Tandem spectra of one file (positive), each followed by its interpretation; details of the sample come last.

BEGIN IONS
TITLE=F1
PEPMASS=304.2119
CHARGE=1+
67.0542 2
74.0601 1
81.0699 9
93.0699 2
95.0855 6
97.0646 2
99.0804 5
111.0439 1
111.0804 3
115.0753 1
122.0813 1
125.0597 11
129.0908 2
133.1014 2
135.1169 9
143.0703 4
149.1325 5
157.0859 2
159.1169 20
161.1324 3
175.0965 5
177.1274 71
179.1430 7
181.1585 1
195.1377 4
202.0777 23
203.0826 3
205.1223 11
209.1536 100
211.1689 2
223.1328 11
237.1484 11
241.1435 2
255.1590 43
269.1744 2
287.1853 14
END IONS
Ion formula C15H30NO5+; adduct and structure open. Estimated probability 1.00. RT 8.5 min.
Peak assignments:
287.1853 C15H27O5+
255.1590 C14H23O4+
237.1484 C14H21O3+
223.1328 C13H19O3+
209.1536 C13H21O2+
205.1223 C13H17O2+
195.1377 C12H19O2+
179.1430 C12H19O+
177.1274 C12H17O+
175.0965 C8H15O4+
159.1169 C12H15+
149.1325 C11H17+
135.1169 C10H15+
125.0597 C7H9O2+
99.0804 C6H11O+
95.0855 C7H11+
81.0699 C6H9+

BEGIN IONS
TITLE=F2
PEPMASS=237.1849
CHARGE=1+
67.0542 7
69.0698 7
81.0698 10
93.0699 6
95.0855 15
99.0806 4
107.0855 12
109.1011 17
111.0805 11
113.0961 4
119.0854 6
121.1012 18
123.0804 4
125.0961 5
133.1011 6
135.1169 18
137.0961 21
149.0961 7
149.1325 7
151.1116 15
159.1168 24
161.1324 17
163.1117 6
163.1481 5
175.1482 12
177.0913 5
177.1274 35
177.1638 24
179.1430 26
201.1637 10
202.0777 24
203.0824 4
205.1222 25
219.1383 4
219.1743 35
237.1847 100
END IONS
Ion formula C15H25O2+; adduct and structure open. Estimated probability 1.00. RT 8.5 min.
Peak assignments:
237.1847 C15H25O2+ (precursor)
219.1743 C15H23O+
201.1637 C15H21+
179.1430 C12H19O+
177.1638 C13H21+
177.1274 C12H17O+
175.1482 C13H19+
163.1481 C12H19+
163.1117 C11H15O+
161.1324 C12H17+
159.1168 C12H15+
151.1116 C10H15O+
149.1325 C11H17+
149.0961 C10H13O+
137.0961 C9H13O+
135.1169 C10H15+
133.1011 C10H13+
125.0961 C8H13O+
123.0804 C8H11O+
121.1012 C9H13+
119.0854 C9H11+
113.0961 C7H13O+
111.0805 C7H11O+
109.1011 C8H13+
107.0855 C8H11+
99.0806 C6H11O+
95.0855 C7H11+
93.0699 C7H9+
81.0698 C6H9+
69.0698 C5H9+
67.0542 C5H7+

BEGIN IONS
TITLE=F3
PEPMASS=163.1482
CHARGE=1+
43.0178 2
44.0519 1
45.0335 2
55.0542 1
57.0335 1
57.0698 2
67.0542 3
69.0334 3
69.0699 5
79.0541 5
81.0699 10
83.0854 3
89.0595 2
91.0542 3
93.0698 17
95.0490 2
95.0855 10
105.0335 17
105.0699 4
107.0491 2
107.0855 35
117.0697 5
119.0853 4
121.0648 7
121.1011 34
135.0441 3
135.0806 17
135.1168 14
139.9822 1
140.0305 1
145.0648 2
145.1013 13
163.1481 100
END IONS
Ion formula C12H19+; adduct and structure open. May be an in-source fragment. Estimated probability 1.00. RT 8.5 min.
Peak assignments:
163.1481 C12H19+ (precursor)
135.1168 C10H15+
121.1011 C9H13+
119.0853 C9H11+
107.0855 C8H11+
105.0699 C8H9+
95.0855 C7H11+
93.0698 C7H9+
91.0542 C7H7+
83.0854 C6H11+
81.0699 C6H9+
79.0541 C6H7+
69.0699 C5H9+
67.0542 C5H7+
57.0698 C4H9+

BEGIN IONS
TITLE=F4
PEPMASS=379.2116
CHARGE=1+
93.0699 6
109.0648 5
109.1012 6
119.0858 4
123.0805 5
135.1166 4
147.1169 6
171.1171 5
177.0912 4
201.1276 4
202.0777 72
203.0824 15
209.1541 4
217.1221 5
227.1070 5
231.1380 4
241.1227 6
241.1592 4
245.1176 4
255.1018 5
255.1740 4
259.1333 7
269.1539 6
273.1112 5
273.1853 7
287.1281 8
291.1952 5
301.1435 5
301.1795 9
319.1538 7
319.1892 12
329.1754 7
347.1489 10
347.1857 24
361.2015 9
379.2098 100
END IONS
C21H31O6+; most likely C21H30O6 as [M+H]+. No structure assigned. Estimated probability 0.71. RT 8.6 min.
Peak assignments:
379.2098 C21H31O6+ (precursor)
361.2015 C21H29O5+
347.1857 C20H27O5+
329.1754 C20H25O4+
319.1538 C18H23O5+
301.1795 C19H25O3+
301.1435 C18H21O4+
291.1952 C18H27O3+
273.1853 C18H25O2+
269.1539 C18H21O2+
259.1333 C16H19O3+
255.1740 C18H23O+
245.1176 C15H17O3+
241.1592 C17H21O+
231.1380 C15H19O2+
217.1221 C14H17O2+
209.1541 C13H21O2+
201.1276 C14H17O+
177.0912 C11H13O2+
171.1171 C13H15+
147.1169 C11H15+
135.1166 C10H15+
123.0805 C8H11O+
119.0858 C9H11+
109.1012 C8H13+
109.0648 C7H9O+
93.0699 C7H9+

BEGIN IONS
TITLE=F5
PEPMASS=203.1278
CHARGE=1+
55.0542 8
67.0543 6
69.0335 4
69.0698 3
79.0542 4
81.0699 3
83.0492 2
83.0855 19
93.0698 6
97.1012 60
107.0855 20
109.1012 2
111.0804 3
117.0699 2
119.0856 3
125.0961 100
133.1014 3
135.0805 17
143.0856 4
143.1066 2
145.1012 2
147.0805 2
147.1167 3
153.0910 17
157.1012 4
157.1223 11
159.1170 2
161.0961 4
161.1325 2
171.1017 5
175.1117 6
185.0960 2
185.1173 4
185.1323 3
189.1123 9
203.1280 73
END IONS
Ion formula C10H19O4+; adduct and structure open. May be an in-source fragment. Estimated probability 1.00. RT 8.5 min.
Peak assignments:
203.1280 C10H19O4+ (precursor)
189.1123 C9H17O4+
171.1017 C9H15O3+
157.1223 C9H17O2+
153.0910 C9H13O2+
135.0805 C9H11O+
125.0961 C8H13O+
107.0855 C8H11+
97.1012 C7H13+
93.0698 C7H9+
83.0855 C6H11+
67.0543 C5H7+
55.0542 C4H7+

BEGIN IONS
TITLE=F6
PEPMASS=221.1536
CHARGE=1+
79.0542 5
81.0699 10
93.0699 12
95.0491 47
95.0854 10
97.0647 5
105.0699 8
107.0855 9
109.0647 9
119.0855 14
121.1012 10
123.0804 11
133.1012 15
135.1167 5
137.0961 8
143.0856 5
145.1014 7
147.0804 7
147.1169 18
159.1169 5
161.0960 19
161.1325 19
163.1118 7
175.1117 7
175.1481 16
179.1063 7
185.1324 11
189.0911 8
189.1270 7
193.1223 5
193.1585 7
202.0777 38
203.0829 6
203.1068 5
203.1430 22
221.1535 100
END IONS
Ion formula C14H21O2+; adduct and structure open. Estimated probability 1.00. RT 8.7 min.
Peak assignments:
221.1535 C14H21O2+ (precursor)
203.1430 C14H19O+
193.1585 C13H21O+
193.1223 C12H17O2+
189.1270 C13H17O+
185.1324 C14H17+
179.1063 C11H15O2+
175.1481 C13H19+
175.1117 C12H15O+
163.1118 C11H15O+
161.1325 C12H17+
161.0960 C11H13O+
159.1169 C12H15+
147.1169 C11H15+
147.0804 C10H11O+
145.1014 C11H13+
143.0856 C11H11+
137.0961 C9H13O+
135.1167 C10H15+
133.1012 C10H13+
123.0804 C8H11O+
121.1012 C9H13+
119.0855 C9H11+
109.0647 C7H9O+
107.0855 C8H11+
105.0699 C8H9+
97.0647 C6H9O+
95.0854 C7H11+
95.0491 C6H7O+
93.0699 C7H9+
81.0699 C6H9+
79.0542 C6H7+

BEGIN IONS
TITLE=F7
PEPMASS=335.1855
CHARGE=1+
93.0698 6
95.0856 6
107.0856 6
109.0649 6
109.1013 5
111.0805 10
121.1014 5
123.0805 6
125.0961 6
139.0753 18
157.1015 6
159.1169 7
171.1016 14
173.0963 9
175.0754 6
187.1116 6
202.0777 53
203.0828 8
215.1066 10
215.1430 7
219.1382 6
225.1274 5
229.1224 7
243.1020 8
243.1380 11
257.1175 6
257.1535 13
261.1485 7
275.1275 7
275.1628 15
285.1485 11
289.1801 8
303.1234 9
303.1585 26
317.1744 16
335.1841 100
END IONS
Ion formula C19H27O5+; adduct and structure open. Estimated probability 0.99. RT 8.6 min.
Peak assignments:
335.1841 C19H27O5+ (precursor)
317.1744 C19H25O4+
303.1585 C18H23O4+
289.1801 C18H25O3+
285.1485 C18H21O3+
275.1275 C16H19O4+
261.1485 C16H21O3+
257.1535 C17H21O2+
257.1175 C16H17O3+
243.1380 C16H19O2+
229.1224 C15H17O2+
225.1274 C16H17O+
219.1382 C14H19O2+
215.1430 C15H19O+
215.1066 C14H15O2+
187.1116 C13H15O+
175.0754 C11H11O2+
173.0963 C12H13O+
171.1016 C9H15O3+
159.1169 C12H15+
157.1015 C12H13+
139.0753 C8H11O2+
125.0961 C8H13O+
123.0805 C8H11O+
121.1014 C9H13+
111.0805 C7H11O+
109.1013 C8H13+
109.0649 C7H9O+
107.0856 C8H11+
95.0856 C7H11+
93.0698 C7H9+

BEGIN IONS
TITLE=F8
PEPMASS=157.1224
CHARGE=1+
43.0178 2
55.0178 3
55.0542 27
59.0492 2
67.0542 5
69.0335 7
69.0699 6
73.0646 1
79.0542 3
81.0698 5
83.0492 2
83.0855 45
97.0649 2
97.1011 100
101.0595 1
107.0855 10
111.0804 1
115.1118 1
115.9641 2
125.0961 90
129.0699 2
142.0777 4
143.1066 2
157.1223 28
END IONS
Ion formula C9H17O2+; adduct and structure open. Estimated probability 1.00. RT 8.5 min.
Peak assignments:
157.1223 C9H17O2+ (precursor)
125.0961 C8H13O+
107.0855 C8H11+
97.1011 C7H13+
83.0855 C6H11+
81.0698 C6H9+
69.0699 C5H9+
69.0335 C4H5O+
67.0542 C5H7+
55.0542 C4H7+

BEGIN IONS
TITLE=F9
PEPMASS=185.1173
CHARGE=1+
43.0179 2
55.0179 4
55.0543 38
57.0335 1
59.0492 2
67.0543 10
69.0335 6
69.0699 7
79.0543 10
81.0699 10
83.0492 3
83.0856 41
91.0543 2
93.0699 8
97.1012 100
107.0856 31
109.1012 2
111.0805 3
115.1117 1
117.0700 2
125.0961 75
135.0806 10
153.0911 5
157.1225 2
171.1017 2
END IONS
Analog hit: Azelaic acid | O=C(O)CCCCCCCC(=O)O | [M+H-H2O]+ | delta +14.0157 | +CH2. Ion formula C10H17O3+. Suggests one more CH2 (methylated form or homolog). The link is tentative. RT 8.5 min.
Peak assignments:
171.1017 C9H15O3+
135.0806 C9H11O+
125.0961 C8H13O+
115.1117 C7H15O+
111.0805 C7H11O+
109.1012 C8H13+
107.0856 C8H11+
97.1012 C7H13+
93.0699 C7H9+
91.0543 C7H7+
83.0856 C6H11+
83.0492 C5H7O+
81.0699 C6H9+
79.0543 C6H7+
69.0699 C5H9+
69.0335 C4H5O+
67.0543 C5H7+
59.0492 C3H7O+
57.0335 C3H5O+
55.0543 C4H7+
55.0179 C3H3O+

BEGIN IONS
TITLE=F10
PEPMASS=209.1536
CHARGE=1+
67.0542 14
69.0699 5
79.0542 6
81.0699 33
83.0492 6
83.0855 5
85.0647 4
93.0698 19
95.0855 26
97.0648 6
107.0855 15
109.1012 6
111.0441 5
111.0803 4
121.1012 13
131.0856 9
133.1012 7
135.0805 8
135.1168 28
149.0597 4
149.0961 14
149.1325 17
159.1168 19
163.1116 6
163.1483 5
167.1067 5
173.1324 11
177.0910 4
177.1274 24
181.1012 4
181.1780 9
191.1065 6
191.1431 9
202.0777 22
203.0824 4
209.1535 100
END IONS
Ion formula C13H21O2+; adduct and structure open. Estimated probability 1.00. RT 8.5 min.
Peak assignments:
209.1535 C13H21O2+ (precursor)
191.1431 C13H19O+
177.1274 C12H17O+
173.1324 C13H17+
167.1067 C10H15O2+
163.1483 C12H19+
163.1116 C11H15O+
159.1168 C12H15+
149.1325 C11H17+
149.0961 C10H13O+
135.1168 C10H15+
135.0805 C9H11O+
133.1012 C10H13+
131.0856 C10H11+
121.1012 C9H13+
111.0803 C7H11O+
111.0441 C6H7O2+
109.1012 C8H13+
107.0855 C8H11+
97.0648 C6H9O+
95.0855 C7H11+
93.0698 C7H9+
85.0647 C5H9O+
83.0855 C6H11+
83.0492 C5H7O+
81.0699 C6H9+
79.0542 C6H7+
69.0699 C5H9+
67.0542 C5H7+

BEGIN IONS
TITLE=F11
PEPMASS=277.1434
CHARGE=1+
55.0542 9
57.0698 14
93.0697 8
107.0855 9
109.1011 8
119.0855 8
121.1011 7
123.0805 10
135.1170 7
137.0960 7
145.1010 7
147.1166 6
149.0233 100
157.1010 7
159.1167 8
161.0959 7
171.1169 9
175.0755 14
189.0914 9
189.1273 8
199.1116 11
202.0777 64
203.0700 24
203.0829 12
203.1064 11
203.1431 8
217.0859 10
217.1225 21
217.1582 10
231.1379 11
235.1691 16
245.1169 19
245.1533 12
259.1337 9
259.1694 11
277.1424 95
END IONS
C16H21O4+; most likely C16H20O4 as [M+H]+. No structure assigned. Estimated probability 0.85. RT 8.6 min.
Peak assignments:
277.1424 C16H21O4+ (precursor)
259.1337 C16H19O3+
245.1169 C15H17O3+
231.1379 C15H19O2+
217.1225 C14H17O2+
217.0859 C13H13O3+
203.1431 C14H19O+
203.1064 C13H15O2+
199.1116 C14H15O+
189.1273 C13H17O+
189.0914 C12H13O2+
175.0755 C11H11O2+
171.1169 C13H15+
161.0959 C11H13O+
159.1167 C12H15+
157.1010 C12H13+
149.0233 C8H5O3+
147.1166 C11H15+
145.1010 C11H13+
137.0960 C9H13O+
135.1170 C10H15+
123.0805 C8H11O+
121.1011 C9H13+
119.0855 C9H11+
109.1011 C8H13+
107.0855 C8H11+
93.0697 C7H9+
57.0698 C4H9+
55.0542 C4H7+

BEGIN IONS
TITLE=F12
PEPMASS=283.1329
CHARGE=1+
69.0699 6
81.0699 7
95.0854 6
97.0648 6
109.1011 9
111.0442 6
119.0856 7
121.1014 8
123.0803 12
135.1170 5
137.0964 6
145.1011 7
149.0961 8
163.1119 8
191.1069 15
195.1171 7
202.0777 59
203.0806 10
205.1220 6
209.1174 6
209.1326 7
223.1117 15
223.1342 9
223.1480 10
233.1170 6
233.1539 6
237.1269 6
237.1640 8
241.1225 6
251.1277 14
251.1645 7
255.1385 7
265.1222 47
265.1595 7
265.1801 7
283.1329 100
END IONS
Ion formula C18H19O3+; adduct and structure open. Estimated probability 0.99. RT 8.7 min.
Peak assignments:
283.1329 C18H19O3+ (precursor)
265.1222 C18H17O2+
255.1385 C17H19O2+
241.1225 C16H17O2+
237.1269 C17H17O+
233.1170 C14H17O3+
223.1117 C16H15O+
209.1326 C16H17+
195.1171 C15H15+
191.1069 C12H15O2+
163.1119 C11H15O+
149.0961 C10H13O+
145.1011 C11H13+
137.0964 C9H13O+
135.1170 C10H15+
123.0803 C8H11O+
121.1014 C9H13+
119.0856 C9H11+
111.0442 C6H7O2+
109.1011 C8H13+
97.0648 C6H9O+
95.0854 C7H11+
81.0699 C6H9+
69.0699 C5H9+

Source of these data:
Listed for the study as a whole: Synechococcus, environmental samples
Mass spectrometer: Orbitrap Exploris 480
Preparation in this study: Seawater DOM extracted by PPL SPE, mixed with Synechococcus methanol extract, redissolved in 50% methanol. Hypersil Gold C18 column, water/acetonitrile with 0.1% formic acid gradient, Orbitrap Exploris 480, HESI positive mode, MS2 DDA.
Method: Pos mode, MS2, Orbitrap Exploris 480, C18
Material: DOM extract with medium algal extract (15 ug)
Study: DOM Interlab Ring Trial LCMS - Lab 26
Keywords: LCMS, DOM, Algal, Interlab
